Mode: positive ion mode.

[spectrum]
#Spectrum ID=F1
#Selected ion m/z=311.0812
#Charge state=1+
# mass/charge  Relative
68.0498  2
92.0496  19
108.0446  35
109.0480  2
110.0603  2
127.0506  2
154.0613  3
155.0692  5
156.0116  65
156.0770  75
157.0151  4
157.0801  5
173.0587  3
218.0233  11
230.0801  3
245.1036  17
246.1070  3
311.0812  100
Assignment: Main product ions: 156.0770 C6H10N3O2+, 156.0116 C6H6NO2S+. C12H14N4O4S, seen as [M+H]+. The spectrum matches Sulfadimethoxine, COc1cc(NS(=O)(=O)c2ccc(N)cc2)nc(OC)n1 (MSI level 2). Alternative with the same formula: Sulfadoxine (COc1ncnc(NS(=O)(=O)c2ccc(N)cc2)c1OC). Belongs to Benzenoids / Benzene and substituted derivatives. Elutes at 3.4 min.

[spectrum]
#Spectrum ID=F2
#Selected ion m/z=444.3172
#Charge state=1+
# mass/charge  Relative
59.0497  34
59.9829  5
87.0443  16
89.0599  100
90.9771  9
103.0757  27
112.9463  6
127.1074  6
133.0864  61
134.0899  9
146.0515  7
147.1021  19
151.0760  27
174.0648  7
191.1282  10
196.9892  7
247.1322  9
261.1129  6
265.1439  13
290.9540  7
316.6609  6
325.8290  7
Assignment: Fragment formulas: 151.0760 C9H11O2+, 147.1021 C7H15O3+, 133.0864 C6H13O3+, 103.0757 C5H11O2+, 89.0599 C4H9O2+, 59.0497 C3H7O+. Ion C20H46NO9+, likely [M+NH4]+ of C20H42O9; structure open. Likely class: Organooxygen compounds. Estimated probability 0.94. Elutes at 3.1 min.

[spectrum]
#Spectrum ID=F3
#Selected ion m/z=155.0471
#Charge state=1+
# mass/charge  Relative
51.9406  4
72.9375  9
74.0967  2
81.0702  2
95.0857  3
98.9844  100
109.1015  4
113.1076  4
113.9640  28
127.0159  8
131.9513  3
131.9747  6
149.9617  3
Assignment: Peaks explained: 127.0159 C2H8O4P+, 98.9844 H4O4P+. Composition C4H12O4P+; not identified further. Possibly formed in the source. Estimated probability 1.00. Elutes at 3.1 min.

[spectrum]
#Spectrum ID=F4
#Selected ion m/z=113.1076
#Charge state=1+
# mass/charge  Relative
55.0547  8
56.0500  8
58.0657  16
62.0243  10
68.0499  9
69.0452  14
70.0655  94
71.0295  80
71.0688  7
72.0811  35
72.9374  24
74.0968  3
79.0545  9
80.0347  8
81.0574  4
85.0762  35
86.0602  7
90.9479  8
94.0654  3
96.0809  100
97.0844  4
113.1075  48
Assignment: Peaks explained: 96.0809 C6H10N+, 85.0762 C4H9N2+, 72.0811 C4H10N+, 70.0655 C4H8N+, 69.0452 C3H5N2+, 58.0657 C3H8N+. Composition C6H13N2+; not identified further. Estimated probability 1.00. Elutes at 3.5 min.

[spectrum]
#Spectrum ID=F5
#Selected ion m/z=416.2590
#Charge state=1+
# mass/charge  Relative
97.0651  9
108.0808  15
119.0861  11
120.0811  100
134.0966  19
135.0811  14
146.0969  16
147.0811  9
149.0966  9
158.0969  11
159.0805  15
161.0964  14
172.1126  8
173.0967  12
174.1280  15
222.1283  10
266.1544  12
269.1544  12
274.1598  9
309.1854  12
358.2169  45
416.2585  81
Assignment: Composition C28H34NO2+; not identified further. Likely class: Steroids and steroid derivatives. Estimated probability 1.00. Elutes at 3.6 min.

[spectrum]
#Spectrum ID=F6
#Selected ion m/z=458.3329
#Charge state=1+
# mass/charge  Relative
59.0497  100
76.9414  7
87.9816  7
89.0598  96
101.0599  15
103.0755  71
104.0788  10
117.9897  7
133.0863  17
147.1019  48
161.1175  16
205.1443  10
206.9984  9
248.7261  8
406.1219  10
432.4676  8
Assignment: Fragments: 103.0755 C5H11O2+, 89.0598 C4H9O2+, 59.0497 C3H7O+. Ion C21H48NO9+, likely [M+NH4]+ of C21H44O9; structure open. Estimated probability 0.96. Elutes at 3.3 min.
Candidates for C21H44O9 [M+NH4]+, with the chance of each: CCCCOCCOCCOCCOCCOCCOCCOCCOCCOC: 0.17 | not listed: 0.83

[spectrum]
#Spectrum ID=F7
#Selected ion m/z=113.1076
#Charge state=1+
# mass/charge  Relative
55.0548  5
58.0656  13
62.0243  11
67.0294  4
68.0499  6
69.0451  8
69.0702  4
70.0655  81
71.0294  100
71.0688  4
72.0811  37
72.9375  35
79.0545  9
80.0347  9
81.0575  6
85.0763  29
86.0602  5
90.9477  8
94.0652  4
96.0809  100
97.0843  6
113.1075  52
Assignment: Peaks explained: 96.0809 C6H10N+, 70.0655 C4H8N+. Composition C6H13N2+; not identified further. Estimated probability 1.00. Elutes at 3.2 min.

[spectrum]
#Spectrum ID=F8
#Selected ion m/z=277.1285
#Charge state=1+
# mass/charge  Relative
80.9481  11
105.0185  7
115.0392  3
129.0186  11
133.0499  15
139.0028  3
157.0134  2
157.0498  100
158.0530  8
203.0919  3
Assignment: The precursor loses C3H6O2 (methyl acetate or propionic acid) to 203.0919. Level 2: Triethyl citrate | C12H20O7 | [M+H]+ | CCOC(=O)CC(O)(CC(=O)OCC)C(=O)OCC Stereochemistry is not determined. Elutes at 3.6 min.

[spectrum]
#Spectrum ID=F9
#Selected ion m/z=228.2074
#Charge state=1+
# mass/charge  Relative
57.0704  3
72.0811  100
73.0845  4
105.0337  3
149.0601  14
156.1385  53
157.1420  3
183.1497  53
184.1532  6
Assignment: Peaks explained: 183.1497 C10H19N2O+, 156.1385 C9H18NO+, 72.0811 C4H10N+. Composition C12H26N3O+; not identified further. Estimated probability 0.92. Elutes at 3.2 min.

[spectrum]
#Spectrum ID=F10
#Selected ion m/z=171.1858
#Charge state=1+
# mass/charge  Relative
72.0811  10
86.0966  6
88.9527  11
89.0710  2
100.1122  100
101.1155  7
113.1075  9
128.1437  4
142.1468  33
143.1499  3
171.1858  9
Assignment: Assigned ions: 100.1122 C6H14N+, 72.0811 C4H10N+. Ion C10H23N2+, likely [M+H]+ of C10H22N2; structure open. Estimated probability 0.89. Elutes at 3.8 min.
Candidates for C10H22N2 [M+H]+, with the chance of each: N,N,N',N'-tetraethylethene-1,2-diamine, CCN(C=CN(CC)CC)CC: 0.17 | not listed: 0.83

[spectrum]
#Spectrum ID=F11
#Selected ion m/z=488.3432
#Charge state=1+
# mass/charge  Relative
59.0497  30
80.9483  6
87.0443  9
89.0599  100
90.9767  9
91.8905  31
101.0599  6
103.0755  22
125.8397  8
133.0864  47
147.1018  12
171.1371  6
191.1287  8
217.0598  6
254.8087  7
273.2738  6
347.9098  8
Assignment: Fragments: 133.0864 C6H13O3+, 89.0599 C4H9O2+, 59.0497 C3H7O+. Ion C22H50NO10+, likely [M+NH4]+ of C22H46O10; structure open. Likely class: Organooxygen compounds. Estimated probability 0.95. Elutes at 3.2 min.
Candidates for C22H46O10 [M+NH4]+, with the chance of each: CCCOCCOCCOCCOCCOCCOCCOCCOCCOCCOC: 0.28 | COCCOCCOCCOCCOCCOCCOCCOCCOCCOC(C)C: 0.11 | not listed: 0.61

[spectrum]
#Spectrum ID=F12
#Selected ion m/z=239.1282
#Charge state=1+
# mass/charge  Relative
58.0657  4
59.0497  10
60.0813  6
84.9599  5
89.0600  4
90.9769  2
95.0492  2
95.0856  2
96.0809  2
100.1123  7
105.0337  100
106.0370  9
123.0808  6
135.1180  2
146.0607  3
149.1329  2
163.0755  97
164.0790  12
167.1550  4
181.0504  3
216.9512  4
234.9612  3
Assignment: Assigned ions: 163.0755 C10H11O2+, 123.0808 C8H11O+, 105.0337 C7H5O+, 59.0497 C3H7O+. Ion C13H19O4+, likely [M+H]+ of C13H18O4; structure open. Estimated probability 0.95. Elutes at 3.8 min.
Candidates for C13H18O4 [M+H]+, with the chance of each: 2-[2-(2-methoxyethoxy)ethoxy]-1-phenylethanone, COCCOCCOCC(=O)c1ccccc1: 0.14 | 1-(2-hydroxypropoxy)propan-2-yl benzoate, CC(O)COCC(C)OC(=O)c1ccccc1: 0.09 | not listed: 0.77

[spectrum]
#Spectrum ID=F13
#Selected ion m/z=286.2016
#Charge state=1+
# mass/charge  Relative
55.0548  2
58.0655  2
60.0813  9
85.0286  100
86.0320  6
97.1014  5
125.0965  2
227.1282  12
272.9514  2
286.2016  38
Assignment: Fragment formulas: 227.1282 C12H19O4+, 85.0286 C4H5O2+. Composition C15H28NO4+; not identified further. Likely class: Fatty Acyls. Estimated probability 1.00. Elutes at 3.2 min.

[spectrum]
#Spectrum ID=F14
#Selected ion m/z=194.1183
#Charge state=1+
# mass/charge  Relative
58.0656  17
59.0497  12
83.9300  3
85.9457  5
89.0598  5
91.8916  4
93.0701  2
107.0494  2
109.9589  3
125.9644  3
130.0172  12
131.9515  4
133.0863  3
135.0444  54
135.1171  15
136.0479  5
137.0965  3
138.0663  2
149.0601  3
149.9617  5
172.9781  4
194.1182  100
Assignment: Fragment formulas: 135.1171 C10H15+, 135.0444 C8H7O2+, 58.0656 C3H8N+. Composition C11H16NO2+; not identified further. Estimated probability 0.99. Elutes at 3.1 min.
Candidates, with the chance of each: (3-carboxyphenyl)methyl-trimethylazanium, C[N+](C)(C)Cc1cccc(C(=O)O)c1 as [M]+: 0.22 | (4-carboxyphenyl)methyl-trimethylazanium, C[N+](C)(C)Cc1ccc(C(=O)O)cc1 as [M]+: 0.17 | 1,3-Benzodioxolylbutanamine, CCC(N)Cc1ccc2c(c1)OCO2 as [M+H]+: 0.11 | C[N+](C)(C)CC(=O)c1ccc(O)cc1 as [M]+ (in silico): 0.03 | not listed: 0.47

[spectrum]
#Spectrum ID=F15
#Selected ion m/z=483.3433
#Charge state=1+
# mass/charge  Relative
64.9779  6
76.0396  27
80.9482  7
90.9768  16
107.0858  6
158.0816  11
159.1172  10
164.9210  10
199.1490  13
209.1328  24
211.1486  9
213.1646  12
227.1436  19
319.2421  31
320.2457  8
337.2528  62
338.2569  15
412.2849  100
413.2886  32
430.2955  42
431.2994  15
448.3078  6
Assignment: Assigned ions: 430.2955 C26H40NO4+, 412.2849 C26H38NO3+, 337.2528 C24H33O+, 319.2421 C24H31+. [M+NH4]+ of C26H43NO6. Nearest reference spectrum glycocholic acid, CC(CCC(O)=NCC(=O)O)C1CCC2C3C(O)CC4CC(O)CCC4(C)C3CC(O)C12C; the fit is partial, so an isomer is as likely. Elutes at 3.9 min.

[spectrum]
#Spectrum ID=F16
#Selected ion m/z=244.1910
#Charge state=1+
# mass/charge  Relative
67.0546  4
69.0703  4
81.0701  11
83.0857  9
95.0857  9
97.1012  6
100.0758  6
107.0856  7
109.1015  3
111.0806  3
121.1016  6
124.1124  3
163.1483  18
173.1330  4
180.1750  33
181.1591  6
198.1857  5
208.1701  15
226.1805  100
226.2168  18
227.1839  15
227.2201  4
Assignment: Main product ions: 226.1805 C13H24NO2+, 180.1750 C12H22N+, 163.1483 C12H19+. Ion C13H26NO3+, likely [M+H]+ of C13H25NO3; structure open. Likely class: Fatty Acyls. Estimated probability 0.97. Elutes at 3.8 min.
Candidates for C13H25NO3 [M+H]+, with the chance of each: 13-amino-13-oxotridecanoic acid, NC(=O)CCCCCCCCCCCC(=O)O (in silico): 0.21 | not listed: 0.79

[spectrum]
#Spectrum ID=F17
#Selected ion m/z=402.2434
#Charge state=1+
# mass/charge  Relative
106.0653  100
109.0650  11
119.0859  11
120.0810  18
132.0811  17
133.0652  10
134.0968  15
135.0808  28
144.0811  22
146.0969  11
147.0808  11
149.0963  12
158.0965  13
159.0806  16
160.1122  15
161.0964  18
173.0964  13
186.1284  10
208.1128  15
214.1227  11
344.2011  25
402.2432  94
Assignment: Fragment formulas: 344.2011 C24H26NO+, 135.0808 C9H11O+, 106.0653 C7H8N+. Composition C27H32NO2+; not identified further. Likely class: Steroids and steroid derivatives. Estimated probability 0.92. Elutes at 3.5 min.

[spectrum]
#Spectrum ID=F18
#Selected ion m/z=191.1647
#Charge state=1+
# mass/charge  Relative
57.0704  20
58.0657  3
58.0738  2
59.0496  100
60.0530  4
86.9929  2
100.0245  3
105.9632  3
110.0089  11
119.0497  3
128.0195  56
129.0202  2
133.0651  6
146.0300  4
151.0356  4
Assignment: Fragment formulas: 59.0496 C3H7O+, 57.0704 C4H9+. Ion C10H23O3+, likely [M+H]+ of C10H22O3; structure open. Estimated probability 0.92. Elutes at 3.7 min.
Candidates for C10H22O3 [M+H]+, with the chance of each: 1-(1-butoxypropan-2-yloxy)propan-2-ol, CCCCOCC(C)OCC(C)O: 0.27 | 2-(2-butoxypropoxy)propan-1-ol, CCCCOC(C)COC(C)CO: 0.05 | 3-(3-butoxypropoxy)propan-1-ol, CCCCOCCCOCCCO (in silico): 0.03 | 1-(2-butoxypropoxy)propan-2-ol, CCCCOC(C)COCC(C)O: 0.03 | not listed: 0.62

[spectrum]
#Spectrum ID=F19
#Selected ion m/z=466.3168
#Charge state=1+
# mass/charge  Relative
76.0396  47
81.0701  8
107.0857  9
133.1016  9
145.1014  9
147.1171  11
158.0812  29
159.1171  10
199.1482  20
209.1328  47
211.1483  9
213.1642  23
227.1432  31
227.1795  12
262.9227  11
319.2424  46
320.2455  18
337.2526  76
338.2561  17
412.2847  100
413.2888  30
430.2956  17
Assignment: Main product ions: 412.2847 C26H38NO3+, 337.2526 C24H33O+, 76.0396 C2H6NO2+. Level 2: glycocholic acid | C26H43NO6 | [M+H]+ | CC(CCC(O)=NCC(=O)O)C1CCC2C3C(O)CC4CC(O)CCC4(C)C3CC(O)C12C. (Lipids and lipid-like molecules / Steroids and steroid derivatives). Elutes at 3.9 min.

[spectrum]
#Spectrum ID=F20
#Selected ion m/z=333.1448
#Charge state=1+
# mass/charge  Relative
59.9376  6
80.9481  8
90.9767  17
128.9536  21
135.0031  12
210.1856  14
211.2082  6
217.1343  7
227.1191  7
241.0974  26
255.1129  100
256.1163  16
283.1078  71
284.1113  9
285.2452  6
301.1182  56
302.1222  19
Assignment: Assigned ions: 301.1182 C16H17N2O4+, 283.1078 C16H15N2O3+, 255.1129 C15H15N2O2+. Ion C17H21N2O5+, likely [M+H]+ of C17H20N2O5; structure open. Estimated probability 0.95. Elutes at 3.3 min.

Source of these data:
Organism: Homo sapiens
Mass spectrometer: Q Exactive
Sample metadata: material: serum
Project: U19 T1000 Serum Untargeted Metabolomics
